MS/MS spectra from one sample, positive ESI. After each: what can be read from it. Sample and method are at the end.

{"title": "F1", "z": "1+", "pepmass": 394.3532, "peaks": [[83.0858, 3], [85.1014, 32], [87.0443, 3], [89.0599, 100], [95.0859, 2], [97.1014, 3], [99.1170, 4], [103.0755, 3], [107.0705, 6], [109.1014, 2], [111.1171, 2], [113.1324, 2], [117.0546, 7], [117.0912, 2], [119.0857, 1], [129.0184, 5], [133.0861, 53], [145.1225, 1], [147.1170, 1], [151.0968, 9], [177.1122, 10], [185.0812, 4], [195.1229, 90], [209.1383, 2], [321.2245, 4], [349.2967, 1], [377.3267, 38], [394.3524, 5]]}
Likely formula C21H44O5 ([M+NH4]+, ion C21H48NO5+). Class: Organooxygen compounds. RT 11.1 min.
Structure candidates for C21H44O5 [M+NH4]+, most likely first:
  2-[2-[2-(2-tridecoxyethoxy)ethoxy]ethoxy]ethanol, CCCCCCCCCCCCCOCCOCCOCCOCCO (0.13)
  2-[2-[2-(2-tridecan-7-yloxyethoxy)ethoxy]ethoxy]ethanol, CCCCCCC(CCCCCC)OCCOCCOCCOCCO (0.06)
  CCCCCCCCCCCC(C)OCCOCCOCCOCCO (in silico) (0.04)
  not listed (0.77)
Assigned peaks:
  85.1014 C6H13+
  107.0705 C4H11O3+
  117.0546 C5H9O3+
  151.0968 C6H15O4+
  195.1229 C8H19O5+
  377.3267 C21H45O5+ (loss of NH3)
  394.3524 precursor

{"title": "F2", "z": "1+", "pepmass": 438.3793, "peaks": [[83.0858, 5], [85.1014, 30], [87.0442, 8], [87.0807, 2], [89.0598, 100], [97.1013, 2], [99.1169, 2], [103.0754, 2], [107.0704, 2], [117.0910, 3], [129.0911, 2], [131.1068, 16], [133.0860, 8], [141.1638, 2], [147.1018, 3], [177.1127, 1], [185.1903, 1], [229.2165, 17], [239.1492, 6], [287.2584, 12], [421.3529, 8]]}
Likely formula C23H48O6 ([M+NH4]+, ion C23H52NO6+). Class: Organooxygen compounds. RT 11.1 min.
Assigned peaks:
  83.0858 C6H11+
  85.1014 C6H13+
  87.0442 C4H7O2+
  131.1068 C7H15O2+
  229.2165 C14H29O2+
  239.1492 C10H23O6+
  421.3529 C23H49O6+ (loss of NH3)

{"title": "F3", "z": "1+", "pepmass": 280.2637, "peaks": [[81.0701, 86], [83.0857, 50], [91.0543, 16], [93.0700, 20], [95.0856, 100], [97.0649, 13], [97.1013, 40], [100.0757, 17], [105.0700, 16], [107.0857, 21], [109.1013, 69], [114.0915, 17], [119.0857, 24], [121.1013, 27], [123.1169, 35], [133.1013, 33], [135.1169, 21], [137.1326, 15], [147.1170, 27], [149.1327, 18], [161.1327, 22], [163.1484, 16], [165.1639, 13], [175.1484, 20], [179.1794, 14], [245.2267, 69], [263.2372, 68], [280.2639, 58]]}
Composition C18H34NO+; not identified further. Class: Fatty Acyls. RT 11.1 min.
Assigned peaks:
  81.0701 C6H9+
  83.0857 C6H11+
  91.0543 C7H7+
  93.0700 C7H9+
  95.0856 C7H11+
  97.0649 C6H9O+
  97.1013 C7H13+
  100.0757 C5H10NO+
  105.0700 C8H9+
  107.0857 C8H11+
  109.1013 C8H13+
  114.0915 C6H12NO+
  119.0857 C9H11+
  121.1013 C9H13+
  123.1169 C9H15+
  133.1013 C10H13+
  135.1169 C10H15+
  137.1326 C10H17+
  147.1170 C11H15+
  149.1327 C11H17+
  163.1484 C12H19+
  165.1639 C12H21+
  179.1794 C13H23+
  245.2267 C18H29+ (loss of H2O + NH3)
  263.2372 C18H31O+ (loss of NH3)
  280.2639 precursor

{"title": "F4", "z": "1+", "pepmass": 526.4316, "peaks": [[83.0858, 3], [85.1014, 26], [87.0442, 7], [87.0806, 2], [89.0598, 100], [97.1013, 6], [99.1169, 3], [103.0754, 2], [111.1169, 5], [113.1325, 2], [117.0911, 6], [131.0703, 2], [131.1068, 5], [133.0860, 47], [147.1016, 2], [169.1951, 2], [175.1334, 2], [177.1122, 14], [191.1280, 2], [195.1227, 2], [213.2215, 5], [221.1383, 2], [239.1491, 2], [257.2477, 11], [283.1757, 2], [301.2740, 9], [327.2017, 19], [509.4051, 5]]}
Likely formula C27H56O8 ([M+NH4]+, ion C27H60NO8+). Class: Organooxygen compounds. RT 11.1 min.
Structure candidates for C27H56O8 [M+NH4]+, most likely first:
  CCCCCCCCCCCCCOCCOCCOCCOCCOCCOCCOCCO (0.19)
  CCCCCCCCCCCC(C)OCCOCCOCCOCCOCCOCCOCCO (in silico) (0.10)
  not listed (0.71)
Assigned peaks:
  85.1014 C6H13+
  87.0442 C4H7O2+
  97.1013 C7H13+
  111.1169 C8H15+
  117.0911 C6H13O2+
  131.1068 C7H15O2+
  213.2215 C14H29O+
  257.2477 C16H33O2+
  327.2017 C14H31O8+
  509.4051 C27H57O8+ (loss of NH3)

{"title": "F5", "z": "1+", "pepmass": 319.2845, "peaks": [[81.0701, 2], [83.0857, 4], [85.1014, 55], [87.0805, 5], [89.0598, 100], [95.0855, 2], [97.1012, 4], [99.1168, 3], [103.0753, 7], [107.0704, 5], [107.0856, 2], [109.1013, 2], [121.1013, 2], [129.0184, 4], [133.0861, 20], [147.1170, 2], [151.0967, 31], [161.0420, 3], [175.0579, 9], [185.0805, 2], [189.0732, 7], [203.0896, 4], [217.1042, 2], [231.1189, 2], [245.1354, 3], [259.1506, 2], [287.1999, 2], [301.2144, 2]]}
[M+H]+ of C18H38O4. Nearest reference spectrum Triethylene Glycol Monododecyl Ether, CCCCCCCCCCCCOCCOCCOCCO; the fit is partial, so an isomer is as likely. Branching and double-bond position are not determined by this spectrum. RT 11.0 min.
Assigned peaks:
  85.1014 C6H13+
  97.1012 C7H13+
  99.1168 C7H15+
  107.0704 C4H11O3+
  151.0967 C6H15O4+

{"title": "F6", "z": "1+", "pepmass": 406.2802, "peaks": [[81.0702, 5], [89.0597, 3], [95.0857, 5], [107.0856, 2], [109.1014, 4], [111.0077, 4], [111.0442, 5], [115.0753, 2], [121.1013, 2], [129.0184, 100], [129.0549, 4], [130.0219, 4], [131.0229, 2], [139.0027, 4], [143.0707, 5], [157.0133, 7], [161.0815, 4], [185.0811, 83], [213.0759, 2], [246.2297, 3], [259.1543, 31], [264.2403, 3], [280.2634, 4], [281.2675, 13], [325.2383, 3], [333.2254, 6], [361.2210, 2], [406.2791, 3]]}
Likely formula C20H36O7 ([M+NH4]+, ion C20H40NO7+). Class: Carboxylic acids and derivatives. RT 11.0 min.
Structure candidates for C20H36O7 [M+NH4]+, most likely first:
  CCCCCCOC(=O)C(O)(CC(=O)OCCCC)CC(=O)OCCCC (0.28)
  CCCCCCOC(=O)CC(O)(CC(=O)OCCCC)C(=O)OCCCC (in silico) (0.15)
  tributyl 2-ethoxypropane-1,2,3-tricarboxylate, CCCCOC(=O)CC(CC(=O)OCCCC)(OCC)C(=O)OCCCC (0.04)
  not listed (0.53)
Assigned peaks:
  81.0702 C6H9+
  95.0857 C7H11+
  109.1014 C8H13+
  111.0442 C6H7O2+
  129.0184 C5H5O4+
  143.0707 C7H11O3+
  157.0133 C6H5O5+
  161.0815 C7H13O4+
  185.0811 C9H13O4+
  259.1543 C13H23O5+
  280.2634 C18H34NO+
  406.2791 precursor

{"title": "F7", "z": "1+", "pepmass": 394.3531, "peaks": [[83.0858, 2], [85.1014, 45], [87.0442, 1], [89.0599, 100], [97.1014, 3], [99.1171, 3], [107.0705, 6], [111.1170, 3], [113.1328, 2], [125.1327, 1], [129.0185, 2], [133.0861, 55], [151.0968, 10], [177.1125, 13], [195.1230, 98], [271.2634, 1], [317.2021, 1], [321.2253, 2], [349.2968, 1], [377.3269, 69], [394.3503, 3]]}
Likely formula C21H44O5 ([M+NH4]+, ion C21H48NO5+). Class: Organooxygen compounds. RT 11.0 min.
Structure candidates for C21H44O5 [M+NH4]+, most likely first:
  2-[2-[2-(2-tridecoxyethoxy)ethoxy]ethoxy]ethanol, CCCCCCCCCCCCCOCCOCCOCCOCCO (0.39)
  2-[2-[2-[2-(11-methyldodecoxy)ethoxy]ethoxy]ethoxy]ethanol, CC(C)CCCCCCCCCCOCCOCCOCCOCCO (0.11)
  CCCCCCCCCC(C)CCOCCOCCOCCOCCO (in silico) (0.03)
  not listed (0.47)
Assigned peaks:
  85.1014 C6H13+
  107.0705 C4H11O3+
  151.0968 C6H15O4+
  195.1230 C8H19O5+
  377.3269 C21H45O5+ (loss of NH3)
  394.3503 precursor

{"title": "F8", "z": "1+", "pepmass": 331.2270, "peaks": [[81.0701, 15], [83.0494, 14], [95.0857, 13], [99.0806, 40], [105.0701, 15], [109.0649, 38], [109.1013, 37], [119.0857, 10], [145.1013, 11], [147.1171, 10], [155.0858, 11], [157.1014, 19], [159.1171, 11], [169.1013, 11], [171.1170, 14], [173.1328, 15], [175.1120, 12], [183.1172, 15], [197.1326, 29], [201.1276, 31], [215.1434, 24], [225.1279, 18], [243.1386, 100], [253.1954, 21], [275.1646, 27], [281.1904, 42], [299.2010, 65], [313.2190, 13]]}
Composition C21H31O3+; not identified further. RT 11.0 min.
Assigned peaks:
  81.0701 C6H9+
  83.0494 C5H7O+
  95.0857 C7H11+
  99.0806 C6H11O+
  105.0701 C8H9+
  109.0649 C7H9O+
  109.1013 C8H13+
  119.0857 C9H11+
  145.1013 C11H13+
  147.1171 C11H15+
  155.0858 C12H11+
  157.1014 C12H13+
  159.1171 C12H15+
  169.1013 C13H13+
  171.1170 C13H15+
  173.1328 C13H17+
  175.1120 C12H15O+
  183.1172 C14H15+
  197.1326 C15H17+
  201.1276 C14H17O+
  215.1434 C15H19O+
  243.1386 C16H19O2+ (loss of C5H12O)
  253.1954 C19H25+ (loss of C2H6O3)
  275.1646 C17H23O3+ (loss of C4H8)
  281.1904 C20H25O+ (loss of CH6O2)
  299.2010 C20H27O2+ (loss of CH4O)

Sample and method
Source given for the study: environmental samples
Instrument: Q Exactive
Study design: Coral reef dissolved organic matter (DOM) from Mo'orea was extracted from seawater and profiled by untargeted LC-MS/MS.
Setting: coral reef, Mo'orea
Material: seawater DOM (PPL extract)
Method: Q Exactive LC-MS/MS, PPL extract
Study: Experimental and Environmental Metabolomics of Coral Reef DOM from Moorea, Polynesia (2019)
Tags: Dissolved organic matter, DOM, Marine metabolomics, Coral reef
